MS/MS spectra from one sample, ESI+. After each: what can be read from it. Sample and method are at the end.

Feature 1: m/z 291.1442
87.0442|72(C4H7O2+) 101.0597|100(C5H9O2+ (loss of C8H14O5)) 119.0703|70(C5H11O3+ (loss of C8H12O4)) 155.0704|18(C8H11O3+ (loss of C5H12O4)) 173.0811|8(C8H13O4+ (loss of C5H10O3))
Annotation: Ion C13H23O7+, likely [M+H]+ of C13H22O7; structure open. Elutes at 193 s.
Ranked candidates for C13H22O7 [M+H]+: COC(=O)CC(C)OC(=O)CC(C)OC(=O)CC(C)O 31%; none of these 69%

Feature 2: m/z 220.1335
105.0699|100(C8H9+ (loss of C5H9NO2)) 122.0965|30(C8H12N+ (loss of C5H6O2)) 148.0757|7(C9H10NO+ (loss of C4H8O)) 188.0343|4 202.0493|10 202.1218|8(C13H16NO+ (loss of H2O))
220.1331|27(C13H18NO2+ (precursor))
Annotation: Ion C13H18NO2+, likely [M+H]+ of C13H17NO2; structure open. Elutes at 195 s.

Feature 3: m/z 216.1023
157.0260|5 170.0597|5(C11H8NO+ (loss of C2H6O)) 170.0963|34(C12H12N+ (loss of CH2O2)) 198.0913|100(C13H12NO+ (loss of H2O)) 216.1019|74(C13H14NO2+ (precursor))
Annotation: Ion C13H14NO2+, likely [M+H]+ of C13H13NO2; structure open. Elutes at 191 s.

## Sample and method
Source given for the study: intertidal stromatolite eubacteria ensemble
Acquired on: Q Exactive
Study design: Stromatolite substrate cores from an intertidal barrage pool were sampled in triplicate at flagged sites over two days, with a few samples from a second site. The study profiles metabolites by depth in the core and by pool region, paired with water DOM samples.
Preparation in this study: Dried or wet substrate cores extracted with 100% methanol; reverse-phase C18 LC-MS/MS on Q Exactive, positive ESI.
Core depth: bottom
Setting: Middle of pool
Method: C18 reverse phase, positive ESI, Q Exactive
Extract: methanol (100%)
Time: day 2
Material: stromatolite substrate core
Dataset: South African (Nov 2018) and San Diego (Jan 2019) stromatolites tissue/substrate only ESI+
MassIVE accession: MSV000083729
